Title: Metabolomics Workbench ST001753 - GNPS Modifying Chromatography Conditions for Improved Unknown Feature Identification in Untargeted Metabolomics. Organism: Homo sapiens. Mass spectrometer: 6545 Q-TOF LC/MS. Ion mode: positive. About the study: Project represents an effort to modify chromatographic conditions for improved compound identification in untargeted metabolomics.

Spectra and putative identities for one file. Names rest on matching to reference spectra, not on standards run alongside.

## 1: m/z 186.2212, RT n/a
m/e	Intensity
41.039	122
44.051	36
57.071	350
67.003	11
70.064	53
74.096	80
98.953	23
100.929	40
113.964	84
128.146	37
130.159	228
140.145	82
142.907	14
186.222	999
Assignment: Composition C12H28N+; not identified further. Likely class: Organonitrogen compounds.
Assigned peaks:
- 186.222 = C12H28N+ (precursor)
- 130.159 = C8H20N+
- 74.096 = C4H12N+
- 57.071 = C4H9+
- 41.039 = C3H5+

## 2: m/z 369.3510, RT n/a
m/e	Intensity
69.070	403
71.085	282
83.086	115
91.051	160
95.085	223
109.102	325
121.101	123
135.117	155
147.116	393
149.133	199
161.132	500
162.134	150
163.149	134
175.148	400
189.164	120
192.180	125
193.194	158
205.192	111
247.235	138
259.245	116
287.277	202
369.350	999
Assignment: Composition C27H45+; not identified further. Likely class: Steroids and steroid derivatives.
Assigned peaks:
- 369.350 = C27H45+ (precursor)
- 193.194 = C14H25+
- 189.164 = C14H21+
- 175.148 = C13H19+
- 161.132 = C12H17+
- 147.116 = C11H15+
- 135.117 = C10H15+
- 121.101 = C9H13+
- 109.102 = C8H13+
- 95.085 = C7H11+
- 83.086 = C6H11+
- 71.085 = C5H11+
- 69.070 = C5H9+

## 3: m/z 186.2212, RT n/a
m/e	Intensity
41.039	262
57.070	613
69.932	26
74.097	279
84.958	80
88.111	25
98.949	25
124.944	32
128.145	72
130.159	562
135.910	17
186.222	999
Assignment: Composition C12H28N+; not identified further. Likely class: Organonitrogen compounds.
Assigned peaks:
- 186.222 = C12H28N+ (precursor)
- 130.159 = C8H20N+
- 74.097 = C4H12N+
- 57.070 = C4H9+
- 41.039 = C3H5+

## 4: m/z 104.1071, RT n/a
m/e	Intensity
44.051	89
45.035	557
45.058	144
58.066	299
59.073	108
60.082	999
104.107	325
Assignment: Level 2: Choline | C5H14NO | [M]+ | C[N+](C)(C)CCO Isomers are not excluded.
Assigned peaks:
- 104.107 = C5H14NO+ (precursor)
- 60.082 = C3H10N+ protonated trimethylamine
- 58.066 = C3H8N+ dimethyliminium

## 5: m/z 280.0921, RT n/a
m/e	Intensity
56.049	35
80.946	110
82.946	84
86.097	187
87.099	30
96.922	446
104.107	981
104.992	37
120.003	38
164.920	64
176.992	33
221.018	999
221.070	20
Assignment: [M+Na]+ of C8H20NO6P: Glycero-3-phosphocholine, C[N+](C)(C)CCOP(=O)([O-])OCC(O)CO. Likely class: Glycerophospholipids.
Assigned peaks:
- 221.018 = C5H11NaO6P+ (*CCOP(=O)([O-])OCC(O)CO)
- 104.107 = C5H14NO+ choline
- 86.097 = C5H12N+
Possible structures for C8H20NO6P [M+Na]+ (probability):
- 94% Glycero-3-phosphocholine, C[N+](C)(C)CCOP(=O)([O-])OCC(O)CO
- 6% none of these

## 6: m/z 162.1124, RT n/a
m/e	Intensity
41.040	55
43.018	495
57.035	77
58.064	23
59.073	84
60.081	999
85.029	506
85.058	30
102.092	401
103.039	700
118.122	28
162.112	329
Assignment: Composition C7H16NO3+; not identified further. Likely class: Organonitrogen compounds.
Assigned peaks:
- 162.112 = C7H16NO3+ (precursor)
- 103.039 = C4H7O3+
- 102.092 = C5H12NO+
- 85.029 = C4H5O2+
- 60.081 = C3H10N+
- 43.018 = C2H3O+

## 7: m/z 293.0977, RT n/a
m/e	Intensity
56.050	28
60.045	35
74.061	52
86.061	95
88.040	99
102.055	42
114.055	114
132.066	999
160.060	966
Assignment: EDTA, C10H16N2O8, [M+H]+, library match (level 2). SMILES N(CCN(CC(=O)O)CC(=O)O)(CC(=O)O)CC(=O)O.
Assigned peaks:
- 160.060 = C6H10NO4+ (*CCN(CC(=O)O)CC(=O)O)
- 132.066 = C5H10NO3+
- 114.055 = C5H8NO2+
- 102.055 = C4H8NO2+
- 88.040 = C3H6NO2+
- 86.061 = C4H8NO+
- 74.061 = C3H8NO+
- 60.045 = C2H6NO+
- 56.050 = C3H6N+

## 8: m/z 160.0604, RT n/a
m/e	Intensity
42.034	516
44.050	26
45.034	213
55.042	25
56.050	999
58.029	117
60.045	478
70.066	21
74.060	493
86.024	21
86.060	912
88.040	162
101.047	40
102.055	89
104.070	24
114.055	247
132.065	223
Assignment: Ion C6H10NO4+, likely [M+H]+ of C6H9NO4; structure open. Likely class: Carboxylic acids and derivatives.
Assigned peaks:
- 132.065 = C5H10NO3+
- 114.055 = C5H8NO2+
- 102.055 = C4H8NO2+
- 88.040 = C3H6NO2+
- 86.060 = C4H8NO+
- 74.060 = C3H8NO+
- 60.045 = C2H6NO+
- 58.029 = C2H4NO+
- 56.050 = C3H6N+
- 45.034 = C2H5O+
- 42.034 = C2H4N+
Possible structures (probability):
- 32% 2-(2-oxomorpholin-4-yl)acetic acid, O=C(O)CN1CCOC(=O)C1 as [M+H]+
- 23% N-(2-hydroxyethyl)iminodiacetic acid, O=C(O)CN(CCO)CC(=O)O as [M+H-H2O]+
- 7% 4-(2-hydroxyethyl)morpholine-2,5-dione, O=C1CN(CCO)C(=O)CO1 as [M+H]+
- 38% none of these

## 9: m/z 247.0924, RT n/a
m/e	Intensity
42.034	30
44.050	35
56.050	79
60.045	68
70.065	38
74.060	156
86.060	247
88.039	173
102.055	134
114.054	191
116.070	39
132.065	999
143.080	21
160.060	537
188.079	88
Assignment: Composition C9H15N2O6+; not identified further.
Assigned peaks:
- 160.060 = C6H10NO4+
- 132.065 = C5H10NO3+
- 114.054 = C5H8NO2+
- 102.055 = C4H8NO2+
- 88.039 = C3H6NO2+
- 86.060 = C4H8NO+
- 74.060 = C3H8NO+
- 60.045 = C2H6NO+
- 56.050 = C3H6N+
Possible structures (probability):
- 17% O=C(O)CN(CO)CCN(CC(=O)O)CC(=O)O as [M+H-H2O]+
- 6% C=[N+](CCN(CC(=O)O)CC(=O)O)CC(=O)O as [M]+
- 77% none of these

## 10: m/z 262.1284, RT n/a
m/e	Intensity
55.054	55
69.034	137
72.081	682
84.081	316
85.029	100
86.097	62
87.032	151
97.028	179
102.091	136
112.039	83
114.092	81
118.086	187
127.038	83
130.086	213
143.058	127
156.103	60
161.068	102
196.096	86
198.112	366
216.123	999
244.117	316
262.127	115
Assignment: Composition C11H20NO6+; not identified further. Likely class: Carboxylic acids and derivatives.
Assigned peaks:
- 262.127 = C11H20NO6+ (precursor)
- 244.117 = C11H18NO5+
- 216.123 = C10H18NO4+
- 198.112 = C10H16NO3+
- 196.096 = C10H14NO3+
- 130.086 = C6H12NO2+
- 127.038 = C6H7O3+
- 118.086 = C5H12NO2+
- 114.092 = C6H12NO+
- 112.039 = C5H6NO2+
- 102.091 = C5H12NO+
- 97.028 = C5H5O2+
- 86.097 = C5H12N+
- 85.029 = C4H5O2+
- 84.081 = C5H10N+
- 72.081 = C4H10N+
- 69.034 = C4H5O+
- 55.054 = C4H7+

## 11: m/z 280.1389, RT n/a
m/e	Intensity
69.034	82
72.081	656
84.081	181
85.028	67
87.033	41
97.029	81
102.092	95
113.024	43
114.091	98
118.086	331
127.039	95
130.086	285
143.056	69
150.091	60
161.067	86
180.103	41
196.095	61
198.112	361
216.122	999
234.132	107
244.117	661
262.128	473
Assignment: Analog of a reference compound (CC(C)(C)C(N)C(=O)OCC(=O)C(O)C(O)C(O)CO); mass difference -14.0157, -CH2. Ion C11H22NO7+, neutral C11H21NO7. Probably one CH2 fewer (demethylated form or lower homolog); the site is not known. The formula is firmer than the structure.
Assigned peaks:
- 262.128 = C11H20NO6+
- 244.117 = C11H18NO5+
- 234.132 = C10H20NO5+
- 216.122 = C10H18NO4+
- 198.112 = C10H16NO3+
- 196.095 = C10H14NO3+
- 150.091 = C9H12NO+
- 130.086 = C6H12NO2+
- 118.086 = C5H12NO2+
- 114.091 = C6H12NO+
- 102.092 = C5H12NO+
- 97.029 = C5H5O2+
- 85.028 = C4H5O2+
- 84.081 = C5H10N+
- 72.081 = C4H10N+

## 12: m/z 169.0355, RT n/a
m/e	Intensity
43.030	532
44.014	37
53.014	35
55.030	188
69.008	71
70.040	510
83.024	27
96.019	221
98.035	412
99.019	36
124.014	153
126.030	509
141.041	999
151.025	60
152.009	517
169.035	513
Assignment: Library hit: Uric acid; C5H4N4O3; [M+H]+; O=c1[nH]c(=O)c2[nH]c(=O)[nH]c2[nH]1. Class: Organoheterocyclic compounds > Imidazopyrimidines.
Assigned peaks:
- 169.035 = C5H5N4O3+ (precursor)
- 151.025 = C5H3N4O2+
- 141.041 = C4H5N4O2+
- 126.030 = C4H4N3O2+
- 124.014 = C4H2N3O2+
- 98.035 = C3H4N3O+
- 96.019 = C3H2N3O+
- 69.008 = C2HN2O+
- 55.030 = C2H3N2+
- 53.014 = C2HN2+
- 44.014 = CH2NO+

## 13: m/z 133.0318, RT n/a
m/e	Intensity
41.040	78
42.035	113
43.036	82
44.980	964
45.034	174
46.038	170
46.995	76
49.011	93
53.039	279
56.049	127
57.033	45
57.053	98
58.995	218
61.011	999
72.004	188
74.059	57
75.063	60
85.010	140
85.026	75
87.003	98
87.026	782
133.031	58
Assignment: Ion C5H9O2S+, likely [M+H]+ of C5H8O2S; structure open.
Assigned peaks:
- 133.031 = C5H9O2S+ (precursor)
- 87.026 = C4H7S+
- 85.010 = C4H5S+
- 61.011 = C2H5S+
- 58.995 = C2H3S+
- 57.033 = C3H5O+
- 53.039 = C4H5+
- 49.011 = CH5S+
- 46.995 = CH3S+
- 45.034 = C2H5O+
- 44.980 = CHS+
Possible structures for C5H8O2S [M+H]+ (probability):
- 23% 3-methylsulfanyloxolan-2-one, CSC1CCOC1=O
- 77% none of these

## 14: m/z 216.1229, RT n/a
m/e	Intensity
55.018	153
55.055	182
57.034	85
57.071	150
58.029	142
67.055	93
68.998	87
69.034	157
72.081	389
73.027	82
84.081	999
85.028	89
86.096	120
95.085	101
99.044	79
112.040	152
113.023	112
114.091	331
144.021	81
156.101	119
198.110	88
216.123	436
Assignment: Composition C10H18NO4+; not identified further.
Assigned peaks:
- 216.123 = C10H18NO4+ (precursor)
- 156.101 = C8H14NO2+
- 114.091 = C6H12NO+
- 113.023 = C5H5O3+
- 112.040 = C5H6NO2+
- 99.044 = C5H7O2+
- 95.085 = C7H11+
- 86.096 = C5H12N+
- 85.028 = C4H5O2+
- 84.081 = C5H10N+
- 72.081 = C4H10N+
- 69.034 = C4H5O+
- 58.029 = C2H4NO+
- 57.034 = C3H5O+
- 55.055 = C4H7+
- 55.018 = C3H3O+

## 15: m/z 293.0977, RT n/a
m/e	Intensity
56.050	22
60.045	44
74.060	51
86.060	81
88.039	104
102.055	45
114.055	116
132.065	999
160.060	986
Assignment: Neutral formula C10H16N2O8 ([M+H]+); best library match EDTA, SMILES O=C(O)CN(CCN(CC(=O)O)CC(=O)O)CC(=O)O.
Assigned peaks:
- 160.060 = C6H10NO4+ (*CCN(CC(=O)O)CC(=O)O)
- 132.065 = C5H10NO3+
- 114.055 = C5H8NO2+
- 102.055 = C4H8NO2+
- 88.039 = C3H6NO2+
- 86.060 = C4H8NO+
- 74.060 = C3H8NO+
- 60.045 = C2H6NO+
- 56.050 = C3H6N+

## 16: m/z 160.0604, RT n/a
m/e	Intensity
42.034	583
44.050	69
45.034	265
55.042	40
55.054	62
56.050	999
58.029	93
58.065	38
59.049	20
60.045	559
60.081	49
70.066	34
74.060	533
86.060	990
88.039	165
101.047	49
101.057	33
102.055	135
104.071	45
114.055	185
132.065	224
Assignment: Composition C6H10NO4+; not identified further.
Assigned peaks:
- 132.065 = C5H10NO3+
- 114.055 = C5H8NO2+
- 104.071 = C4H10NO2+
- 102.055 = C4H8NO2+
- 88.039 = C3H6NO2+
- 86.060 = C4H8NO+
- 74.060 = C3H8NO+
- 60.081 = C3H10N+
- 60.045 = C2H6NO+
- 58.029 = C2H4NO+
- 56.050 = C3H6N+
- 55.054 = C4H7+
- 45.034 = C2H5O+
- 44.050 = C2H6N+
- 42.034 = C2H4N+

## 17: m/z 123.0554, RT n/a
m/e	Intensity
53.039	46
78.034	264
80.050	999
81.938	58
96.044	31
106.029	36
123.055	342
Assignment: [M+H]+, C6H6N2O, N=C(O)c1cccnc1, Nicotinamide [level 2].
Assigned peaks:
- 123.055 = C6H7N2O+ (precursor)
- 106.029 = C6H4NO+
- 96.044 = C5H6NO+
- 80.050 = C5H6N+
- 78.034 = C5H4N+
- 53.039 = C4H5+

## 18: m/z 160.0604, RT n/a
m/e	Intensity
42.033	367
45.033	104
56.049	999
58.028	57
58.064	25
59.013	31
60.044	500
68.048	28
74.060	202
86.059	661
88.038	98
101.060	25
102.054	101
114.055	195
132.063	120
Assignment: Composition C6H10NO4+; not identified further.
Assigned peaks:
- 114.055 = C5H8NO2+
- 102.054 = C4H8NO2+
- 86.059 = C4H8NO+
- 74.060 = C3H8NO+
- 60.044 = C2H6NO+
- 58.028 = C2H4NO+
- 56.049 = C3H6N+
- 45.033 = C2H5O+
- 42.033 = C2H4N+

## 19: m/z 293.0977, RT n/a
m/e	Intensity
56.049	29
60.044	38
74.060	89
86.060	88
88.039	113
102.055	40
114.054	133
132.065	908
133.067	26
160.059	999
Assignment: Putatively EDTA (C10H16N2O8, [M+H]+): O=C(O)CN(CCN(CC(=O)O)CC(=O)O)CC(=O)O No standard was run, so an isomer is possible.
Assigned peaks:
- 160.059 = C6H10NO4+ (*CCN(CC(=O)O)CC(=O)O)
- 132.065 = C5H10NO3+
- 114.054 = C5H8NO2+
- 102.055 = C4H8NO2+
- 88.039 = C3H6NO2+
- 86.060 = C4H8NO+
- 74.060 = C3H8NO+
- 60.044 = C2H6NO+
- 56.049 = C3H6N+

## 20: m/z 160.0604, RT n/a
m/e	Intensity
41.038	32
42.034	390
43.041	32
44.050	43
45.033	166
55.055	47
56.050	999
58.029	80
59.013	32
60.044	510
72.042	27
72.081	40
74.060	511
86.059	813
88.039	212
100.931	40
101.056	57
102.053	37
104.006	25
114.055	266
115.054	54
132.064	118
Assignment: Composition C6H10NO4+; not identified further. Likely class: Carboxylic acids and derivatives.
Assigned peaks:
- 132.064 = C5H10NO3+
- 114.055 = C5H8NO2+
- 88.039 = C3H6NO2+
- 86.059 = C4H8NO+
- 74.060 = C3H8NO+
- 72.081 = C4H10N+
- 60.044 = C2H6NO+
- 58.029 = C2H4NO+
- 56.050 = C3H6N+
- 55.055 = C4H7+
- 45.033 = C2H5O+
- 44.050 = C2H6N+
- 42.034 = C2H4N+
